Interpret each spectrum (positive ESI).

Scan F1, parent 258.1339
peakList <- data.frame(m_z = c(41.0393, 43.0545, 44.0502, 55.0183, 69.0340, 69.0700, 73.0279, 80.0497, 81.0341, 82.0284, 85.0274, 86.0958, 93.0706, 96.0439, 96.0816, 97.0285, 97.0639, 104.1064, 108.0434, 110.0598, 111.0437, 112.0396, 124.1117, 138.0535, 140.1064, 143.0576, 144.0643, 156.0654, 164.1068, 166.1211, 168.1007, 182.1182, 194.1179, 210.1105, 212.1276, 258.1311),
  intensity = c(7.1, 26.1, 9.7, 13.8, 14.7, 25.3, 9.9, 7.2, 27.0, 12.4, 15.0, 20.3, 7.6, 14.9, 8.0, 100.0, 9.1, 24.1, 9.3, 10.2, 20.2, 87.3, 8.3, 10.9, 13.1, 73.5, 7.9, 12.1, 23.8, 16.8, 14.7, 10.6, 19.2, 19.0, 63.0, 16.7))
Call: Composition C12H20NO5+; not identified further. Confidence 0.99.
Annotated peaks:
41.0393 = C3H5+
43.0545 = C3H7+
44.0502 = C2H6N+
55.0183 = C3H3O+
69.0340 = C4H5O+
69.0700 = C5H9+
73.0279 = C3H5O2+
80.0497 = C5H6N+
81.0341 = C5H5O+
82.0284 = C4H4NO+
85.0274 = C4H5O2+
86.0958 = C5H12N+
93.0706 = C7H9+
96.0439 = C5H6NO+
96.0816 = C6H10N+
97.0285 = C5H5O2+
97.0639 = C6H9O+
104.1064 = C5H14NO+
108.0434 = C6H6NO+
110.0598 = C6H8NO+
111.0437 = C6H7O2+
112.0396 = C5H6NO2+
124.1117 = C8H14N+
140.1064 = C8H14NO+
156.0654 = C7H10NO3+
164.1068 = C10H14NO+ (loss of C2H6O4)
182.1182 = C10H16NO2+ (loss of C2H4O3)
194.1179 = C11H16NO2+ (loss of CH2O2 + H2O)
212.1276 = C11H18NO3+ (loss of CH2O2)
258.1311 = C12H20NO5+ (precursor)

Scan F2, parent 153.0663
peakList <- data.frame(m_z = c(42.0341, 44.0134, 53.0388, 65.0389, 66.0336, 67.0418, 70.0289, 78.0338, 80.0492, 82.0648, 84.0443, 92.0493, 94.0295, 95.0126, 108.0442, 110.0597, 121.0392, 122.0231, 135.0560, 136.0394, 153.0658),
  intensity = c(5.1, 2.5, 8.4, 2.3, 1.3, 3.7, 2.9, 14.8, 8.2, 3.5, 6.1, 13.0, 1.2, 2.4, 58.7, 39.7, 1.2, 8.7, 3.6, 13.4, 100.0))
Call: C7H8N2O2, seen as [M+H]+. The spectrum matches N1-Methyl-2-pyridone-5-carboxamide, Cn1cc(C(=N)O)ccc1=O (MSI level 2). A positional isomer or stereoisomer could give the same spectrum. (Organoheterocyclic compounds > Pyridines and derivatives). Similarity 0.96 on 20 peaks.
Annotated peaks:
42.0341 = C2H4N+
44.0134 = CH2NO+
53.0388 = C4H5+
65.0389 = C5H5+ (loss of C2H4N2O2)
70.0289 = C3H4NO+ (loss of C4H5NO)
78.0338 = C5H4N+ (loss of C2H5NO2)
80.0492 = C5H6N+ (loss of C2H3NO2)
82.0648 = C5H8N+ (loss of C2HNO2)
84.0443 = C4H6NO+ (loss of C3H3NO)
92.0493 = C6H6N+ (loss of CH3NO2)
94.0295 = C5H4NO+ (loss of C2H5NO)
108.0442 = C6H6NO+ (loss of CH3NO)
110.0597 = C6H8NO+ (loss of HNCO)
122.0231 = C6H4NO2+ (loss of CH5N)
135.0560 = C7H7N2O+ (loss of H2O)
136.0394 = C7H6NO2+ (loss of NH3)
153.0658 = C7H9N2O2+ (precursor)

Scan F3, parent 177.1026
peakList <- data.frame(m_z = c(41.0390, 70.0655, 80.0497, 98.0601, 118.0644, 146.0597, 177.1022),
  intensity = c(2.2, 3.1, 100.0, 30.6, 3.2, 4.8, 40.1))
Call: C10H12N2O, seen as [M+H]+. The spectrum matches cotinine, CN1C(=O)CCC1c1cccnc1 (MSI level 2). Class: Pyridines and derivatives. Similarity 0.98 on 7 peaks.
Annotated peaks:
70.0655 = C4H8N+ pyrrolinium (proline/pyrrolidine immonium)
80.0497 = C5H6N+ (*c1cccnc1)
98.0601 = C5H8NO+ (*C1CCC(=O)N1C)
118.0644 = C8H8N+ (loss of C2H5NO)
146.0597 = C9H8NO+ (loss of CH5N)
177.1022 = C10H13N2O+ (precursor)

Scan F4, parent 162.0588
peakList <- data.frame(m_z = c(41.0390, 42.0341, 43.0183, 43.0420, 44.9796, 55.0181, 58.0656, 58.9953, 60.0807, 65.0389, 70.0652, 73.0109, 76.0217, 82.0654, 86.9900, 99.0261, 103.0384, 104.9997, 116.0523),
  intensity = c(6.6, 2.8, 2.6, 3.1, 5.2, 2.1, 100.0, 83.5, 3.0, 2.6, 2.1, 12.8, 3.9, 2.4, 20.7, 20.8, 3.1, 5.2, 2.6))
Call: C6H12NO2S+; most likely C6H11NO2S as [M+H]+. No structure assigned. Class: Carboxylic acids and derivatives. Confidence 0.98.
Ranked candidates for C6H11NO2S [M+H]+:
0.29 CC1(C)NC(C(=O)O)CS1
0.24 2-ethyl-1,3-thiazolidine-4-carboxylic acid, CCC1NC(C(=O)O)CS1
0.04 6-methylthiomorpholine-3-carboxylic acid, CC1CNC(C(=O)O)CS1
0.43 not listed
Annotated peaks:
41.0390 = C3H5+
44.9796 = CHS+
58.0656 = C3H8N+
58.9953 = C2H3S+
73.0109 = C3H5S+ (loss of C3H7NO2)
86.9900 = C3H3OS+ (loss of C3H9NO)
99.0261 = C5H7S+ (loss of CH5NO2)
104.9997 = C3H5O2S+ (loss of C3H7N)

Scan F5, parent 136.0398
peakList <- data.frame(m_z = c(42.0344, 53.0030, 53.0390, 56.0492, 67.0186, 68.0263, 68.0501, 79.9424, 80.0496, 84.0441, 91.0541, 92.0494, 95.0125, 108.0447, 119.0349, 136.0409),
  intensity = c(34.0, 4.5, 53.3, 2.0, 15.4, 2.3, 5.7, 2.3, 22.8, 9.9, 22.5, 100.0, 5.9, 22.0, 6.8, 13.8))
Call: Composition C7H6NO2+; not identified further. Class: Pyridines and derivatives. Confidence 1.00.
Annotated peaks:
53.0030 = C3HO+ (loss of C4H5NO)
53.0390 = C4H5+ (loss of C3HNO2)
67.0186 = C4H3O+ (loss of C3H3NO)
80.0496 = C5H6N+ (loss of C2O2)
92.0494 = C6H6N+ (loss of CO2)
95.0125 = C5H3O2+ (loss of C2H3N)
108.0447 = C6H6NO+ (loss of CO)

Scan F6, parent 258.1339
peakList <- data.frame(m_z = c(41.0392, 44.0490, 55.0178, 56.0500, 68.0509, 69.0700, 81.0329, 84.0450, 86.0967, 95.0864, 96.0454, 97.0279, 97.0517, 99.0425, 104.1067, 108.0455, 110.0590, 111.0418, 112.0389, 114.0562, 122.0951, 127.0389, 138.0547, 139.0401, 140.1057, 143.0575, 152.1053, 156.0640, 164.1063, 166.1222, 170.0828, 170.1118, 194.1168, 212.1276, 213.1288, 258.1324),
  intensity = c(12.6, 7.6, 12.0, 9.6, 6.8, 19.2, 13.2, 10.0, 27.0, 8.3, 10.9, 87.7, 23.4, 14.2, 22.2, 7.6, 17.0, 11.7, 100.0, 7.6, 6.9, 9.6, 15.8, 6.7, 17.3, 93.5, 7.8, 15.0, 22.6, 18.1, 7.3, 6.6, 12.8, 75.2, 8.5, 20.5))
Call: Composition C12H20NO5+; not identified further. Confidence 0.99.
Annotated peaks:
41.0392 = C3H5+
44.0490 = C2H6N+
55.0178 = C3H3O+
56.0500 = C3H6N+
69.0700 = C5H9+
81.0329 = C5H5O+
84.0450 = C4H6NO+
86.0967 = C5H12N+
95.0864 = C7H11+
97.0279 = C5H5O2+
104.1067 = C5H14NO+
110.0590 = C6H8NO+
112.0389 = C5H6NO2+
127.0389 = C6H7O3+
138.0547 = C7H8NO2+
164.1063 = C10H14NO+ (loss of C2H6O4)
166.1222 = C10H16NO+ (loss of C2H4O4)
194.1168 = C11H16NO2+ (loss of CH2O2 + H2O)
212.1276 = C11H18NO3+ (loss of CH2O2)
258.1324 = C12H20NO5+ (precursor)

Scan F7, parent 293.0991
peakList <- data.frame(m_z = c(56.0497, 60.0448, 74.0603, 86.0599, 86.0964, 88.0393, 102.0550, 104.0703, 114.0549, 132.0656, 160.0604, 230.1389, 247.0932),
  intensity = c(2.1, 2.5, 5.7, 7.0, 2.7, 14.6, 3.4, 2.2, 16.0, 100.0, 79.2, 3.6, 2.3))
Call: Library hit: EDTA; C10H16N2O8; [M+H]+; O=C(O)CN(CCN(CC(=O)O)CC(=O)O)CC(=O)O. (Carboxylic acids and derivatives). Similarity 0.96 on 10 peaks.
Annotated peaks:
56.0497 = C3H6N+
60.0448 = C2H6NO+
74.0603 = C3H8NO+
86.0599 = C4H8NO+
88.0393 = C3H6NO2+
102.0550 = C4H8NO2+
104.0703 = C4H10NO2+
114.0549 = C5H8NO2+
132.0656 = C5H10NO3+
160.0604 = C6H10NO4+ (*CCN(CC(=O)O)CC(=O)O)
247.0932 = C9H15N2O6+ (loss of CH2O2)

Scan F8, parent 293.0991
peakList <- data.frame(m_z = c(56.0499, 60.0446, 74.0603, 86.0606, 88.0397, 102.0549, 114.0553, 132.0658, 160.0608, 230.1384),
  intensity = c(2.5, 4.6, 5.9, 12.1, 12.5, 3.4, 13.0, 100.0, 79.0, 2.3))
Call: Putatively EDTA (C10H16N2O8, [M+H]+): O=C(O)CN(CCN(CC(=O)O)CC(=O)O)CC(=O)O. Compound class: Organic acids and derivatives / Carboxylic acids and derivatives. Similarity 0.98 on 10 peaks.
Annotated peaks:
56.0499 = C3H6N+
60.0446 = C2H6NO+
74.0603 = C3H8NO+
86.0606 = C4H8NO+
88.0397 = C3H6NO2+
102.0549 = C4H8NO2+
114.0553 = C5H8NO2+
132.0658 = C5H10NO3+
160.0608 = C6H10NO4+ (*CCN(CC(=O)O)CC(=O)O)

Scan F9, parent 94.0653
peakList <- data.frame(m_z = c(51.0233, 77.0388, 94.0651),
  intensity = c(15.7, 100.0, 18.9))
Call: Composition C6H8N+; not identified further. Class: Benzene and substituted derivatives. Possibly formed in the source. Confidence 1.00.
Annotated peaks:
51.0233 = C4H3+ (loss of C2H5N)
77.0388 = C6H5+ (loss of NH3)
94.0651 = C6H8N+ (precursor)

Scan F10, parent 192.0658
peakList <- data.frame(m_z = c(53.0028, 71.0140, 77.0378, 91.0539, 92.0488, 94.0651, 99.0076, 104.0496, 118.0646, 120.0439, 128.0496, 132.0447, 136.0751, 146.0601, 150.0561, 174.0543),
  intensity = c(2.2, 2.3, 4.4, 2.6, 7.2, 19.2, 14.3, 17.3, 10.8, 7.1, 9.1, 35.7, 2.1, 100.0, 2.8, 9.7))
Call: C10H10NO3+; most likely C10H9NO3 as [M+H]+. No structure assigned. Confidence 0.85.
Annotated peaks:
77.0378 = C6H5+
92.0488 = C6H6N+
94.0651 = C6H8N+ (loss of C4H2O3)
99.0076 = C4H3O3+ (loss of C6H7N)
104.0496 = C7H6N+ (loss of C3H4O3)
118.0646 = C8H8N+ (loss of C2H2O3)
120.0439 = C7H6NO+ (loss of C3H4O2)
128.0496 = C9H6N+ (loss of CH2O2 + H2O)
132.0447 = C8H6NO+ (loss of C2H4O2)
146.0601 = C9H8NO+ (loss of CH2O2)
174.0543 = C10H8NO2+ (loss of H2O)

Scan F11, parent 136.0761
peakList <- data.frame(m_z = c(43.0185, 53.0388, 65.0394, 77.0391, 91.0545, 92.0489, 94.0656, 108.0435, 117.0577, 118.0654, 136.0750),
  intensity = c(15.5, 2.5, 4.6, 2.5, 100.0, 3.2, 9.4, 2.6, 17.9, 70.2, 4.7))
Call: Composition C8H10NO+; not identified further. Possibly formed in the source. Confidence 1.00.
Annotated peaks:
43.0185 = C2H3O+ (loss of C6H7N)
65.0394 = C5H5+ (loss of C3H5NO)
91.0545 = C7H7+ (loss of CH3NO)
94.0656 = C6H8N+ (loss of C2H2O)
117.0577 = C8H7N+•
118.0654 = C8H8N+ (loss of H2O)
136.0750 = C8H10NO+ (precursor)

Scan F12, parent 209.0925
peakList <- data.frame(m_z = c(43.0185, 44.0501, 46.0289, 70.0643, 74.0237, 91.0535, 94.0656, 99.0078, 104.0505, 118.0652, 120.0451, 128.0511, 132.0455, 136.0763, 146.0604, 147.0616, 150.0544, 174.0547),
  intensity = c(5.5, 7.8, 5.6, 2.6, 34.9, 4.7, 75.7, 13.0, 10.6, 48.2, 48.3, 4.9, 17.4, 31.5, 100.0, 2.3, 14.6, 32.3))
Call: [M+H]+, C10H12N2O3, Nc1ccccc1C(=O)CC(N)C(=O)O, Kynurenine [level 2] Isomers are not excluded. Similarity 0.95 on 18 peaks.
Annotated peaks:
43.0185 = C2H3O+
44.0501 = C2H6N+
46.0289 = CH4NO+
74.0237 = C2H4NO2+
91.0535 = C7H7+
94.0656 = C6H8N+ (*c1ccccc1N)
99.0078 = C4H3O3+
118.0652 = C8H8N+ (loss of C2H5NO3)
120.0451 = C7H6NO+ (*C(=O)c1ccccc1N)
136.0763 = C8H10NO+ (*CC(=O)c1ccccc1N)
146.0604 = C9H8NO+ (loss of CH5NO2)
150.0544 = C8H8NO2+ (loss of C2H5NO)
174.0547 = C10H8NO2+ (loss of H2O + NH3)

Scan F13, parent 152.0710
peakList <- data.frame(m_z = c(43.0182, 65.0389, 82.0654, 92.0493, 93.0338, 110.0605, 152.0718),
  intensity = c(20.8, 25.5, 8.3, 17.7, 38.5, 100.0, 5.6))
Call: C8H9NO2, seen as [M+H]+. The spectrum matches Acetaminophen, CC(=O)Nc1ccc(O)cc1 (MSI level 2). Ambiguous: 2-Acetamidophenol (CC(=O)Nc1ccccc1O) fits too. Belongs to Phenols. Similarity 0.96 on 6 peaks.
Annotated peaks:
43.0182 = C2H3O+
65.0389 = C5H5+ (loss of C3H5NO2)
82.0654 = C5H8N+ (loss of C3H2O2)
92.0493 = C6H6N+ (loss of C2H4O2)
93.0338 = C6H5O+ (loss of C2H5NO)
110.0605 = C6H8NO+ (loss of C2H2O)
152.0718 = C8H10NO2+ (precursor)

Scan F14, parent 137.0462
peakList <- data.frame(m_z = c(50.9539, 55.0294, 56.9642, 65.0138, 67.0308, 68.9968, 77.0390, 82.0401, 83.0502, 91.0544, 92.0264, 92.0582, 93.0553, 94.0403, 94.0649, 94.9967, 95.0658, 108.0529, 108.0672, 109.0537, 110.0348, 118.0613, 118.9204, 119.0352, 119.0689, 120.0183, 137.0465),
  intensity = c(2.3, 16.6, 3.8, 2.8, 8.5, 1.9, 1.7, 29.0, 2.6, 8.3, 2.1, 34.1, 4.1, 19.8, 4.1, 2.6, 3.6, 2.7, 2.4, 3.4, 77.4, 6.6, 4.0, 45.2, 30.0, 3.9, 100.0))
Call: C5H5N4O+; most likely C5H4N4O as [M+H]+. No structure assigned. Confidence 0.98.
Ranked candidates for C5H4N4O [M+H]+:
0.41 Hypoxanthine, Oc1ncnc2nc[nH]c12
0.18 Allopurinol, Oc1ncnc2n[nH]cc12
0.03 3,4-dihydroimidazo[4,5-b]pyrazin-5-one, O=c1cnc2nc[nH]c2[nH]1
0.38 not listed
Annotated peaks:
55.0294 = C2H3N2+ (loss of C3H2N2O)
82.0401 = C3H4N3+ (loss of C2HNO)
94.0403 = C4H4N3+ (loss of HNCO)
110.0348 = C4H4N3O+ (loss of HCN)
119.0352 = C5H3N4+ (loss of H2O)
137.0465 = C5H5N4O+ (precursor)

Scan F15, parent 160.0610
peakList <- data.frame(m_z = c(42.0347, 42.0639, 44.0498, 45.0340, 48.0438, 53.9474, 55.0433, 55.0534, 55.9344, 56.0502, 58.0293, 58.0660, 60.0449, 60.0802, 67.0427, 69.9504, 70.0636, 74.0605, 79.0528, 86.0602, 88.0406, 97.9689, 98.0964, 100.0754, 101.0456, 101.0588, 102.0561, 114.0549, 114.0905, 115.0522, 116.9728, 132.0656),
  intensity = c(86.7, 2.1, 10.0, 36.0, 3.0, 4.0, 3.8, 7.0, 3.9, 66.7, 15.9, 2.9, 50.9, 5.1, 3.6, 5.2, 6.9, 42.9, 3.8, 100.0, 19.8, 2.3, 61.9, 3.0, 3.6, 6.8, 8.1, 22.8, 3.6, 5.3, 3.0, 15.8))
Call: Composition C6H10NO4+; not identified further. Class: Carboxylic acids and derivatives. Possibly formed in the source. Confidence 0.99.
Annotated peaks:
42.0347 = C2H4N+
44.0498 = C2H6N+
45.0340 = C2H5O+
55.0534 = C4H7+
56.0502 = C3H6N+
58.0293 = C2H4NO+
60.0449 = C2H6NO+
60.0802 = C3H10N+ (loss of C3O4)
74.0605 = C3H8NO+ (loss of C3H2O3)
86.0602 = C4H8NO+ (loss of C2H2O3)
101.0588 = C5H9O2+ (loss of CHNO2)
114.0549 = C5H8NO2+ (loss of CH2O2)
132.0656 = C5H10NO3+ (loss of CO)

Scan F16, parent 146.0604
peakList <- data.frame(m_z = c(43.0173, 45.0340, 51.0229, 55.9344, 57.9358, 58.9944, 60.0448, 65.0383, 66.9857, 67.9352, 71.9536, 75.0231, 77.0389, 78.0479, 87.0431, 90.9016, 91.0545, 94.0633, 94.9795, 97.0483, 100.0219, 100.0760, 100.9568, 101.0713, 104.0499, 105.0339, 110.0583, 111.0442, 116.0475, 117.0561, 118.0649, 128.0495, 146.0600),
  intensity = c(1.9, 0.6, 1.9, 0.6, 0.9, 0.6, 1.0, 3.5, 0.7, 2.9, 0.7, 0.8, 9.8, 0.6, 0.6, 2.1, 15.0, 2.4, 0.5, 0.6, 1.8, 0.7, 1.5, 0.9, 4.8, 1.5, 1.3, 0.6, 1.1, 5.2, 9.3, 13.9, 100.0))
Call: Composition C9H8NO+; not identified further. Confidence 1.00.
Annotated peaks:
43.0173 = C2H3O+
51.0229 = C4H3+ (loss of C5H5NO)
65.0383 = C5H5+ (loss of C4H3NO)
77.0389 = C6H5+ (loss of C3H3NO)
91.0545 = C7H7+ (loss of C2HNO)
104.0499 = C7H6N+ (loss of C2H2O)
105.0339 = C7H5O+ (loss of C2H3N)
118.0649 = C8H8N+ (loss of CO)
128.0495 = C9H6N+ (loss of H2O)
146.0600 = C9H8NO+ (precursor)

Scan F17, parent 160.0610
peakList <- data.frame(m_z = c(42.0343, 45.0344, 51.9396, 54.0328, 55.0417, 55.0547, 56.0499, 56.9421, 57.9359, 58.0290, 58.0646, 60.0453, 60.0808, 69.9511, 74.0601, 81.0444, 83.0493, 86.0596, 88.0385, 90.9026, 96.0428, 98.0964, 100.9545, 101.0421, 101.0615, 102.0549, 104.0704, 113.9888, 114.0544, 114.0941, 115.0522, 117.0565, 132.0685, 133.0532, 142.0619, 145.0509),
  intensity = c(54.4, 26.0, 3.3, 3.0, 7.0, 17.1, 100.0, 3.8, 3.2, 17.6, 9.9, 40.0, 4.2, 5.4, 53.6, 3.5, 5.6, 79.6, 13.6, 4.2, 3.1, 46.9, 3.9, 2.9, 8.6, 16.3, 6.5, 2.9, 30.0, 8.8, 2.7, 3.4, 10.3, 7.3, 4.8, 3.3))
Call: Composition C6H10NO4+; not identified further. Class: Carboxylic acids and derivatives. Possibly formed in the source. Confidence 0.99.
Annotated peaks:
42.0343 = C2H4N+
45.0344 = C2H5O+
55.0547 = C4H7+
56.0499 = C3H6N+
58.0290 = C2H4NO+
58.0646 = C3H8N+
60.0453 = C2H6NO+
60.0808 = C3H10N+ (loss of C3O4)
74.0601 = C3H8NO+ (loss of C3H2O3)
83.0493 = C5H7O+ (loss of CH3NO3)
86.0596 = C4H8NO+ (loss of C2H2O3)
88.0385 = C3H6NO2+ (loss of C3H4O2)
102.0549 = C4H8NO2+ (loss of C2H2O2)
104.0704 = C4H10NO2+ (loss of C2O2)
114.0544 = C5H8NO2+ (loss of CH2O2)

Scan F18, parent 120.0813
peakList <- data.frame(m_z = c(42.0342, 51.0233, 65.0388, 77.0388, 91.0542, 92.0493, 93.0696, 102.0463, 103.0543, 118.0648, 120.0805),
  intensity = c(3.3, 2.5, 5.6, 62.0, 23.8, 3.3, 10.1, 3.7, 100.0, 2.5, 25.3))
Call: Composition C8H10N+; not identified further. Confidence 1.00.
Annotated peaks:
65.0388 = C5H5+ (loss of C3H5N)
77.0388 = C6H5+ (loss of C2H5N)
91.0542 = C7H7+ (loss of CH3N)
93.0696 = C7H9+ (loss of HCN)
103.0543 = C8H7+ (loss of NH3)
120.0805 = C8H10N+ (precursor)

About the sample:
Sample origin: Homo sapiens
Mass spectrometer: 6545 Q-TOF LC/MS
Dose: 40 uL injection
Project: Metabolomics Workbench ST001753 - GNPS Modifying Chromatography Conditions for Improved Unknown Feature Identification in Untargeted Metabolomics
Keywords: GNPS
